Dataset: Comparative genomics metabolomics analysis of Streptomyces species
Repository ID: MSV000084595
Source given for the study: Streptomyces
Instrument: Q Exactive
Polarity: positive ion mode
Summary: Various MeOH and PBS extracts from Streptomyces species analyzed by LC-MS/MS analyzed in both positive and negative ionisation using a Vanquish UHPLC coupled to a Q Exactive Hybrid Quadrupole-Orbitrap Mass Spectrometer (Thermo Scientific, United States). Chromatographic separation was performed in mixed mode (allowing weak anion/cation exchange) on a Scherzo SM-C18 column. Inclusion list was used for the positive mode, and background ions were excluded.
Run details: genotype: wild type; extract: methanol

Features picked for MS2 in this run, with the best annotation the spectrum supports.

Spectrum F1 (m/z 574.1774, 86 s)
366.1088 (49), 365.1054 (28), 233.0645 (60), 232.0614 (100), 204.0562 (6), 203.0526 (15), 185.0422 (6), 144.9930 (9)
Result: Unassigned.

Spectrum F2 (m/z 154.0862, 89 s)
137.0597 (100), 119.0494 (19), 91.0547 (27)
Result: Ion formula C8H12NO2+; adduct and structure open.
Assigned peaks: 137.0597: C8H9O2+ loss of NH3; 119.0494: C8H7O+ loss of H2O + NH3; 91.0547: C7H7+ loss of CH5NO2

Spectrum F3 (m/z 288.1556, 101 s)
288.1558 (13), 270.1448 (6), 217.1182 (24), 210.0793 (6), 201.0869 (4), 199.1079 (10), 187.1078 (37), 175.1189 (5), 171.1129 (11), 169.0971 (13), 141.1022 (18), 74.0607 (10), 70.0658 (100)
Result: C12H22N3O5+; most likely C12H21N3O5 as [M+H]+. No structure assigned.
Assigned peaks: 288.1558: C12H22N3O5+ (precursor); 270.1448: C12H20N3O4+ loss of H2O; 217.1182: C9H17N2O4+ loss of C3H5NO; 199.1079: C9H15N2O3+ loss of C3H7NO2; 187.1078: C8H15N2O3+ loss of C4H7NO2; 171.1129: C8H15N2O2+ loss of C4H7NO3; 169.0971: C8H13N2O2+ loss of C4H9NO3; 141.1022: C7H13N2O+ loss of C5H9NO4; 74.0607: C3H8NO+; 70.0658: C4H8N+
Candidates for C12H21N3O5 [M+H]+, with the chance of each: Ala-Pro-Thr, CC(N)C(=O)N1CCCC1C(=O)NC(C(=O)O)C(C)O, p=35%; not listed, p=65%

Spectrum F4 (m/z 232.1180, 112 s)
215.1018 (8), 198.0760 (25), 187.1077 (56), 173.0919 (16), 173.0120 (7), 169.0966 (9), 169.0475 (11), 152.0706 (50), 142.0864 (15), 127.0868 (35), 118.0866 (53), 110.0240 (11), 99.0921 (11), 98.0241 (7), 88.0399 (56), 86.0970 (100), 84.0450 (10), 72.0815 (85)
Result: C10H18NO5+; most likely C10H17NO5 as [M+H]+. No structure assigned. Likely class: Carboxylic acids and derivatives.
Assigned peaks: 198.0760: C9H12NO4+ loss of CH6O; 152.0706: C8H10NO2+ loss of C2H8O3; 142.0864: C7H12NO2+ loss of C3H6O3; 118.0866: C5H12NO2+ loss of C5H6O3; 110.0240: C5H4NO2+ loss of C5H14O3; 98.0241: C4H4NO2+ loss of C6H14O3; 88.0399: C3H6NO2+ loss of C7H12O3; 86.0970: C5H12N+ loss of C5H6O5; 84.0450: C4H6NO+ loss of C6H12O4; 72.0815: C4H10N+ loss of C6H8O5

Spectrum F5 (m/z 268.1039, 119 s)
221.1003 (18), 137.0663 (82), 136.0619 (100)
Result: Adenosine, Nc1ncnc2c1ncn2C1OC(CO)C(O)C1O; C10H13N5O4, [M+H]+. No standard was run. Likely class: Purine nucleosides.
Assigned peaks: 136.0619: C5H6N5+ protonated adenine
Candidates for C10H13N5O4 [M+H]+, with the chance of each: Adenosine, Nc1ncnc2c1ncn2C1OC(CO)C(O)C1O, p=95%; not listed, p=5%

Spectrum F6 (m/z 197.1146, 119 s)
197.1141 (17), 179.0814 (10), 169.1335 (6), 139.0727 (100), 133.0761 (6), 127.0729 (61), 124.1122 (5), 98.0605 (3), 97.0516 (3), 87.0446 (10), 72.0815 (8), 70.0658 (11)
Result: C7H13N6O+; most likely C7H12N6O as [M+H]+. No structure assigned.
Assigned peaks: 197.1141: C7H13N6O+ (precursor); 179.0814: C7H9N5O+•; 72.0815: C4H10N+ loss of C3H3N5O; 70.0658: C4H8N+ loss of C3H5N5O
Candidates for C7H12N6O [M+H]+, with the chance of each: CC(=O)CCNc1nc(N)nc(N)n1 (in silico), p=19%; 2-N-(prop-2-enoxymethyl)-1,3,5-triazine-2,4,6-triamine, C=CCOCNc1nc(N)nc(N)n1, p=14%; not listed, p=67%

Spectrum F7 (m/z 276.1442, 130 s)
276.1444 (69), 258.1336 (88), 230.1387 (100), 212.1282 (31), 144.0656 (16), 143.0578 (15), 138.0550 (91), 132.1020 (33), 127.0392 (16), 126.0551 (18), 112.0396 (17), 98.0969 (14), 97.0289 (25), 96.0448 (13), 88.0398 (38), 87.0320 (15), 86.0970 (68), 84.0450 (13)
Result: Ion formula C12H22NO6+; adduct and structure open. Likely class: Carboxylic acids and derivatives.
Assigned peaks: 276.1444: C12H22NO6+ (precursor); 258.1336: C12H20NO5+ loss of H2O; 230.1387: C11H20NO4+ loss of CH2O2; 212.1282: C11H18NO3+ loss of CH2O2 + H2O; 144.0656: C6H10NO3+ loss of C6H12O3; 138.0550: C7H8NO2+ loss of C5H14O4; 132.1020: C6H14NO2+ loss of C6H8O4; 127.0392: C6H7O3+ loss of C6H15NO3; 126.0551: C6H8NO2+ loss of C6H14O4; 112.0396: C5H6NO2+ loss of C7H16O4; 98.0969: C6H12N+ loss of C6H10O6; 97.0289: C5H5O2+ loss of C7H17NO4; 96.0448: C5H6NO+ loss of C7H16O5; 88.0398: C3H6NO2+ loss of C9H16O4; 86.0970: C5H12N+ loss of C7H10O6; 84.0450: C4H6NO+ loss of C8H16O5
Candidates for C12H23NO7 [M+H-H2O]+, with the chance of each: CC(C)CC(NC(C=O)C(O)C(O)C(O)CO)C(=O)O, p=25%; CC(C)CC(NCC(=O)C(O)C(O)C(O)CO)C(=O)O, p=6%; not listed, p=69%

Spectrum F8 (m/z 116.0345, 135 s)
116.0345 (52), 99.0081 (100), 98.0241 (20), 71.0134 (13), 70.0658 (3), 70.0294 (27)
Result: C4H6NO3+; most likely C4H5NO3 as [M+H]+. No structure assigned.
Assigned peaks: 116.0345: C4H6NO3+ (precursor); 99.0081: C4H3O3+ loss of NH3; 98.0241: C4H4NO2+ loss of H2O; 71.0134: C3H3O2+ loss of CH3NO; 70.0294: C3H4NO+ loss of CH2O2
Candidates for C4H5NO3 [M+H]+, with the chance of each: Maleamic acid, NC(=O)C=CC(=O)O, p=35%; 1H-pyrrole-2,3,5-triol, Oc1cc(O)c(O)[nH]1, p=4%; 4-hydroxy-2-oxobut-3-enamide, NC(=O)C(=O)C=CO, p=4%; not listed, p=57%

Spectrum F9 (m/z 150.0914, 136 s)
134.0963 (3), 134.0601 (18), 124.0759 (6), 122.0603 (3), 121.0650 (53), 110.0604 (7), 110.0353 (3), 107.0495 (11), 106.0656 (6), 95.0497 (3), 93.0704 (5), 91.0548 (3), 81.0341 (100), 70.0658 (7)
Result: Ion formula C9H12NO+; adduct and structure open.
Assigned peaks: 134.0601: C8H8NO+ loss of CH4; 124.0759: C7H10NO+ loss of C2H2; 121.0650: C8H9O+ loss of CH3N; 110.0604: C6H8NO+ loss of C3H4; 107.0495: C7H7O+ loss of C2H5N; 106.0656: C7H8N+ loss of C2H4O; 93.0704: C7H9+ loss of C2H3NO; 81.0341: C5H5O+ loss of C4H7N; 70.0658: C4H8N+ loss of C5H4O

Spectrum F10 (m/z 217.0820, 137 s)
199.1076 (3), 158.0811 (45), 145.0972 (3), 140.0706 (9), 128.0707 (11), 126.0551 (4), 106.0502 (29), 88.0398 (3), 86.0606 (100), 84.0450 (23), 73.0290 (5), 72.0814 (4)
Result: C8H13N2O5+; most likely C8H12N2O5 as [M+H]+. No structure assigned. Likely class: Carboxylic acids and derivatives.
Assigned peaks: 158.0811: C7H12NO3+ loss of CHNO2; 140.0706: C7H10NO2+ loss of CH3NO3; 128.0707: C6H10NO2+ loss of C2H3NO3; 106.0502: C3H8NO3+ loss of C5H5NO2; 86.0606: C4H8NO+ loss of C4H5NO4; 84.0450: C4H6NO+ loss of C4H7NO4; 73.0290: C3H5O2+ loss of C5H8N2O3
Candidates, with the chance of each: O=C1CCC(C(=O)NC(CO)C(=O)O)N1 as [M+H]+, p=32%; H-glu-ser-oh, NC(CCC(=O)O)C(=O)NC(CO)C(=O)O as [M+H-H2O]+, p=4%; not listed, p=64%

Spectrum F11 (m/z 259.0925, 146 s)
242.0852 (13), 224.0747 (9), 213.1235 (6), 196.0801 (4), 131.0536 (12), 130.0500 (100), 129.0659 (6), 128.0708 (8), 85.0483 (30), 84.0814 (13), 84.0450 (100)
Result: Ion formula C10H15N2O6+; adduct and structure open. Likely class: Carboxylic acids and derivatives.
Assigned peaks: 130.0500: C5H8NO3+ loss of C5H7NO3; 129.0659: C5H9N2O2+ loss of C5H6O4; 128.0708: C6H10NO2+ loss of C4H5NO4; 84.0814: C5H10N+ loss of C5H5NO6; 84.0450: C4H6NO+ loss of C6H9NO5

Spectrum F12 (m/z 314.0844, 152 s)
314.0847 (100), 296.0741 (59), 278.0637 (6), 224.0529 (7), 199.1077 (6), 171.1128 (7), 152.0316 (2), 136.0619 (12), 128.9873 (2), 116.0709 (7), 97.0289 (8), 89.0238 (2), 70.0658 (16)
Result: Ion formula C11H17NNaO8+; adduct and structure open. Another ion of the same compound would help confirm this.
Assigned peaks: 314.0847: C11H17NNaO8+ (precursor); 296.0741: C11H15NNaO7+ loss of H2O; 224.0529: C8H11NNaO5+ loss of C3H6O3; 152.0316: C5H7NNaO3+ loss of C6H10O5; 116.0709: C5H10NO2+ loss of C6H7NaO6; 97.0289: C5H5O2+; 70.0658: C4H8N+

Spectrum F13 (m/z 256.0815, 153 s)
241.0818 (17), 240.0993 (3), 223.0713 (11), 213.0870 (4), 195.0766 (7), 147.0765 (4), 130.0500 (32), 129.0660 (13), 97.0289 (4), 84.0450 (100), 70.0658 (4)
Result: Ion formula C11H14NO6+; adduct and structure open.
Assigned peaks: 130.0500: C5H8NO3+ loss of C6H6O3; 97.0289: C5H5O2+ loss of C6H9NO4; 84.0450: C4H6NO+ loss of C7H8O5
Candidates for C11H13NO6 [M+H]+, with the chance of each: ribosylnicotinic acid, O=C([O-])c1ccc[n+](C2OC(CO)C(O)C2O)c1, p=32%; not listed, p=68%

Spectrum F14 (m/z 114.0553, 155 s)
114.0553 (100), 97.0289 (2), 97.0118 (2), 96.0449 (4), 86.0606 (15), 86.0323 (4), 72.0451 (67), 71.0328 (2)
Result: Ion formula C5H8NO2+; adduct and structure open. Possibly formed in the source.
Assigned peaks: 114.0553: C5H8NO2+ (precursor); 96.0449: C5H6NO+ loss of H2O; 86.0606: C4H8NO+ loss of CO; 72.0451: C3H6NO+ loss of C2H2O

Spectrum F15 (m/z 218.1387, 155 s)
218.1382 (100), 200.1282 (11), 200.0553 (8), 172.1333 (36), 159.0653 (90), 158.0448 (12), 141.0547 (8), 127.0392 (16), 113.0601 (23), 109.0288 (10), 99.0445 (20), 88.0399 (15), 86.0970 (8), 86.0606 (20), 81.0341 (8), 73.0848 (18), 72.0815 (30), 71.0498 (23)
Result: Ion formula C10H20NO4+; adduct and structure open.
Assigned peaks: 218.1382: C10H20NO4+ (precursor); 200.1282: C10H18NO3+ loss of H2O; 172.1333: C9H18NO2+ loss of CH2O2; 159.0653: C7H11O4+ loss of C3H9N; 141.0547: C7H9O3+ loss of C3H11NO; 113.0601: C6H9O2+ loss of C4H11NO2; 109.0288: C6H5O2+ loss of C4H15NO2; 99.0445: C5H7O2+ loss of C5H13NO2; 88.0399: C3H6NO2+ loss of C7H14O2; 86.0970: C5H12N+ loss of C5H8O4; 86.0606: C4H8NO+ loss of C6H12O3; 81.0341: C5H5O+ loss of C5H15NO3; 72.0815: C4H10N+ loss of C6H10O4; 71.0498: C4H7O+ loss of C6H13NO3

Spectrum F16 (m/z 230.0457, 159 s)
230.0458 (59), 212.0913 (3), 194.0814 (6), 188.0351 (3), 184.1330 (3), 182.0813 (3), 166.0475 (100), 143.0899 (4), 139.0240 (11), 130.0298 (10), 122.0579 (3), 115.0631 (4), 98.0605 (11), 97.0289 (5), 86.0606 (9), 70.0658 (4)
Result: C7H13NNaO4S+; most likely C7H13NO4S as [M+Na]+. No structure assigned. Likely class: Carboxylic acids and derivatives.
Assigned peaks: 230.0458: C7H13NNaO4S+ (precursor); 166.0475: C6H9NNaO3+ loss of CH4OS; 130.0298: C3H9NNaOS+ loss of C4H4O3; 98.0605: C5H8NO+ loss of C2H5NaO3S; 97.0289: C5H5O2+ loss of C2H8NNaO2S; 86.0606: C4H8NO+ loss of C3H5NaO3S
Candidates for C7H13NO4S [M+Na]+, with the chance of each: N-Acetylmethionine sulfoxide, CC(=O)NC(CCS(C)=O)C(=O)O, p=44%; not listed, p=56%

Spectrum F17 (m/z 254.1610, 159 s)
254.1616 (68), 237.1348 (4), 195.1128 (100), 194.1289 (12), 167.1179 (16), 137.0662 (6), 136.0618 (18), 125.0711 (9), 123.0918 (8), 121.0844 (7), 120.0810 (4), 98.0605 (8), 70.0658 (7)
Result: Ion formula C11H20N5O2+; adduct and structure open. Likely class: Carboxylic acids and derivatives.
Assigned peaks: 254.1616: C11H20N5O2+ (precursor); 237.1348: C11H17N4O2+ loss of NH3; 195.1128: C10H15N2O2+ loss of CH5N3; 194.1289: C10H16N3O+ loss of CH4N2O; 167.1179: C9H15N2O+ loss of C2H5N3O; 136.0618: C5H6N5+ loss of C6H14O2; 125.0711: C6H9N2O+ loss of C5H11N3O; 123.0918: C7H11N2+ loss of C4H9N3O2; 120.0810: C8H10N+ loss of C3H10N4O2; 98.0605: C5H8NO+ loss of C6H12N4O; 70.0658: C4H8N+ loss of C7H12N4O2

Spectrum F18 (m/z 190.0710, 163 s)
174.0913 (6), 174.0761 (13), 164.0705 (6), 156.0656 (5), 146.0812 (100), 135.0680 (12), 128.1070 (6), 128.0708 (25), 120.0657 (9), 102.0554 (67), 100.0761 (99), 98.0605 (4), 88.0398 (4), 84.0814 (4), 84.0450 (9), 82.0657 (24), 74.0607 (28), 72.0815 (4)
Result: Ion formula C7H12NO5+; adduct and structure open. Likely class: Carboxylic acids and derivatives.
Assigned peaks: 146.0812: C6H12NO3+ loss of CO2; 128.0708: C6H10NO2+ loss of CH2O3; 120.0657: C4H10NO3+ loss of C3H2O2; 102.0554: C4H8NO2+ loss of C3H4O3; 100.0761: C5H10NO+ loss of C2H2O4; 84.0814: C5H10N+ loss of C2H2O5; 84.0450: C4H6NO+ loss of C3H6O4; 82.0657: C5H8N+ loss of C2H4O5; 74.0607: C3H8NO+ loss of C4H4O4

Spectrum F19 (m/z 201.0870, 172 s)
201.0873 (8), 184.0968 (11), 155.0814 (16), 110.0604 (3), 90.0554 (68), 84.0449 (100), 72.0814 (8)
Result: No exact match. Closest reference: Pyroglutamylvaline, CC(C)C(NC(=O)C1CCC(=O)N1)C(=O)O ([M+H]+ 229.1183), shifted by -28.0313 (-C2H4). 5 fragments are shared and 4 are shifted. So [M+H]+ of C8H12N2O4. The scaffold is a hypothesis.
Assigned peaks: 201.0873: C8H13N2O4+ (precursor); 155.0814: C7H11N2O2+ loss of CH2O2; 110.0604: C6H8NO+ loss of C2H5NO3; 90.0554: C3H8NO2+ loss of C5H5NO2; 84.0449: C4H6NO+ loss of C4H7NO3; 72.0814: C4H10N+ loss of C4H3NO4

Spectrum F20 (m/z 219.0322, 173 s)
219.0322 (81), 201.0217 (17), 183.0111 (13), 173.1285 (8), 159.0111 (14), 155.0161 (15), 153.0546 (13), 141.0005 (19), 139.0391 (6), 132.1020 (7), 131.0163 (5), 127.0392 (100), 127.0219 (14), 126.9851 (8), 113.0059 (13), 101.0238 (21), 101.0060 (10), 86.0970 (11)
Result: Ion C8H11O5S+; neutral C8H10O5S, RDBE 4; structure open.
Assigned peaks: 219.0322: C8H11O5S+ (precursor); 201.0217: C8H9O4S+ loss of H2O; 183.0111: C8H7O3S+ loss of 2 H2O; 159.0111: C6H7O3S+ loss of C2H4O2; 155.0161: C7H7O2S+ loss of CH2O2 + H2O; 153.0546: C8H9O3+ loss of H2O2S; 141.0005: C6H5O2S+ loss of C2H6O3; 139.0391: C7H7O3+ loss of CH4O2S; 131.0163: C5H7O2S+ loss of C3H4O3; 127.0392: C6H7O3+ loss of C2H4O2S; 127.0219: C6H7OS+ loss of C2H4O4; 126.9851: C5H3O2S+ loss of C3H8O3; 113.0059: C5H5OS+ loss of C3H6O4; 101.0238: C4H5O3+ loss of C4H6O2S; 101.0060: C4H5OS+ loss of C4H6O4

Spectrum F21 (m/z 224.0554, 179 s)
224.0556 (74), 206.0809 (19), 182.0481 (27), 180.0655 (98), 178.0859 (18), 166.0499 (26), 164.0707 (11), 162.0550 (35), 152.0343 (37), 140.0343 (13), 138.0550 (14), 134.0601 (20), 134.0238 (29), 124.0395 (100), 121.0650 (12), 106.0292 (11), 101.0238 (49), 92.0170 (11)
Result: C10H10NO5+; most likely C10H9NO5 as [M+H]+. No structure assigned.
Assigned peaks: 224.0556: C10H10NO5+ (precursor); 180.0655: C9H10NO3+ loss of CO2; 166.0499: C8H8NO3+ loss of C2H2O2; 162.0550: C9H8NO2+ loss of CH2O3; 152.0343: C7H6NO3+ loss of C3H4O2; 140.0343: C6H6NO3+ loss of C4H4O2; 138.0550: C7H8NO2+ loss of C3H2O3; 134.0601: C8H8NO+ loss of C2H2O4; 134.0238: C7H4NO2+ loss of C3H6O3; 124.0395: C6H6NO2+ loss of C4H4O3; 121.0650: C8H9O+ loss of C2HNO4; 106.0292: C6H4NO+ loss of C4H6O4; 101.0238: C4H5O3+ loss of C6H5NO2

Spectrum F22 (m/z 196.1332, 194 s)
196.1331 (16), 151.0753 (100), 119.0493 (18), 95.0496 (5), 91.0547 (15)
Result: Ion formula C11H18NO2+; adduct and structure open. Likely class: Phenols.
Assigned peaks: 196.1331: C11H18NO2+ (precursor); 151.0753: C9H11O2+ loss of C2H7N; 119.0493: C8H7O+ loss of C3H11NO; 95.0496: C6H7O+ loss of C5H11NO; 91.0547: C7H7+ loss of C4H11NO2

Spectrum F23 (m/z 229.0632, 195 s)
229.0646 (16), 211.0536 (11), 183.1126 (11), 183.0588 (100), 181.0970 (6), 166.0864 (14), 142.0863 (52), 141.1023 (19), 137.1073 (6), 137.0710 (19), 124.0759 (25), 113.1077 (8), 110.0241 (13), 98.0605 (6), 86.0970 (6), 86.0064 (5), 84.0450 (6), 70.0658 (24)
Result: Ion formula C9H13N2O3S+; adduct and structure open. Likely class: Carboxylic acids and derivatives.
Assigned peaks: 229.0646: C9H13N2O3S+ (precursor); 211.0536: C9H11N2O2S+ loss of H2O; 183.0588: C8H11N2OS+ loss of CH2O2; 181.0970: C9H13N2O2+ loss of OS; 166.0864: C9H12NO2+ loss of HNOS; 142.0863: C7H12NO2+ loss of C2HNOS; 141.1023: C7H13N2O+ loss of C2O2S; 137.1073: C8H13N2+ loss of CO3S; 137.0710: C7H9N2O+ loss of C2H4O2S; 124.0759: C7H10NO+ loss of C2H3NO2S; 113.1077: C6H13N2+ loss of C3O3S; 110.0241: C5H4NO2+ loss of C4H9NOS; 98.0605: C5H8NO+ loss of C4H5NO2S; 86.0064: C3H4NS+ loss of C6H9NO3; 84.0450: C4H6NO+ loss of C5H7NO2S; 70.0658: C4H8N+ loss of C5H5NO3S

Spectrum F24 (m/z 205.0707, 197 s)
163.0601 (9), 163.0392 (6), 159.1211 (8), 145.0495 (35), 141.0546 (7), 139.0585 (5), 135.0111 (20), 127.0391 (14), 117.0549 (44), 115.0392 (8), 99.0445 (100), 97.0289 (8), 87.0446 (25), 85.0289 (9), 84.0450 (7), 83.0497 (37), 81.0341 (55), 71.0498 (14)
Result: Ion formula C8H13O6+; adduct and structure open.
Assigned peaks: 163.0601: C6H11O5+ loss of C2H2O; 145.0495: C6H9O4+ loss of C2H4O2; 141.0546: C7H9O3+ loss of CH2O2 + H2O; 127.0391: C6H7O3+ loss of C2H6O3; 117.0549: C5H9O3+ loss of C3H4O3; 115.0392: C5H7O3+ loss of C3H6O3; 99.0445: C5H7O2+ loss of C3H6O4; 97.0289: C5H5O2+ loss of C3H8O4; 87.0446: C4H7O2+ loss of C4H6O4; 85.0289: C4H5O2+ loss of C4H8O4; 83.0497: C5H7O+ loss of C3H6O5; 81.0341: C5H5O+ loss of C3H8O5; 71.0498: C4H7O+ loss of C4H6O5

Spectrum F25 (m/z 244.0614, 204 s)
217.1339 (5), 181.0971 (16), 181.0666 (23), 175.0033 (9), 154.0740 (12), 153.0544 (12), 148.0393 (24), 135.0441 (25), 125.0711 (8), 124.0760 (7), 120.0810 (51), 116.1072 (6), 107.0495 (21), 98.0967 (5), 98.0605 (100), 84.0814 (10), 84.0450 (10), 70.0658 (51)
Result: C8H15NNaO4S+; most likely C8H15NO4S as [M+Na]+. No structure assigned. Likely class: Carboxylic acids and derivatives. Another ion of the same compound would help confirm this.
Assigned peaks: 175.0033: C4H8NaO4S+ loss of C4H7N; 153.0544: C8H9O3+ loss of H6NNaOS; 135.0441: C8H7O2+ loss of H8NNaO2S; 124.0760: C7H10NO+ loss of CH5NaO3S; 120.0810: C8H10N+ loss of H5NaO4S; 116.1072: C6H14NO+ loss of C2HNaO3S; 107.0495: C7H7O+ loss of CH8NNaO3S; 98.0967: C6H12N+ loss of C2H3NaO4S; 98.0605: C5H8NO+ loss of C3H7NaO3S; 84.0814: C5H10N+ loss of C3H5NaO4S; 84.0450: C4H6NO+ loss of C4H9NaO3S; 70.0658: C4H8N+ loss of C4H7NaO4S

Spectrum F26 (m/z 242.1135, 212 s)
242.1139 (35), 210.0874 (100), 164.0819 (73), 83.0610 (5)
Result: C10H16N3O4+; most likely C10H15N3O4 as [M+H]+. No structure assigned.
Assigned peaks: 242.1139: C10H16N3O4+ (precursor); 210.0874: C9H12N3O3+ loss of CH4O; 164.0819: C8H10N3O+ loss of C2H6O3; 83.0610: C4H7N2+ loss of C6H9NO4

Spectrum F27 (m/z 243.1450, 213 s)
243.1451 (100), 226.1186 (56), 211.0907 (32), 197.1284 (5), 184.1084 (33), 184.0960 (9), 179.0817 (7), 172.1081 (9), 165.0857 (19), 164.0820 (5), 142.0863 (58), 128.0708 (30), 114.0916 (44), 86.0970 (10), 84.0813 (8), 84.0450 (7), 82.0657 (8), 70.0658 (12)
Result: C10H19N4O3+; most likely C10H18N4O3 as [M+H]+. No structure assigned.
Assigned peaks: 243.1451: C10H19N4O3+ (precursor); 226.1186: C10H16N3O3+ loss of NH3; 184.1084: C8H14N3O2+ loss of C2H5NO; 184.0960: C7H12N4O2+•; 179.0817: C9H11N2O2+ loss of CH8N2O; 172.1081: C7H14N3O2+ loss of C3H5NO; 164.0820: C8H10N3O+ loss of C2H9NO2; 142.0863: C7H12NO2+ loss of C3H7N3O; 128.0708: C6H10NO2+ loss of C4H9N3O; 114.0916: C6H12NO+ loss of C4H7N3O2; 86.0970: C5H12N+ loss of C5H7N3O3; 84.0813: C5H10N+ loss of C5H9N3O3; 84.0450: C4H6NO+ loss of C6H13N3O2; 82.0657: C5H8N+ loss of C5H11N3O3; 70.0658: C4H8N+ loss of C6H11N3O3

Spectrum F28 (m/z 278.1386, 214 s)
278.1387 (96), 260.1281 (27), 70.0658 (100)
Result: Ion formula C15H20NO4+; adduct and structure open.
Assigned peaks: 278.1387: C15H20NO4+ (precursor); 260.1281: C15H18NO3+ loss of H2O; 70.0658: C4H8N+

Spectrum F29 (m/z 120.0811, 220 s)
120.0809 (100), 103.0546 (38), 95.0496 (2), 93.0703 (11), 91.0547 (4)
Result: Phenylethanolamine, C8H11NO, [M+H-H2O]+, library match (level 2). SMILES NCC(O)c1ccccc1. Belongs to Organonitrogen compounds.
Assigned peaks: 120.0809: C8H10N+ (precursor); 103.0546: C8H7+ loss of NH3; 93.0703: C7H9+ loss of HCN; 91.0547: C7H7+ benzyl/tropylium
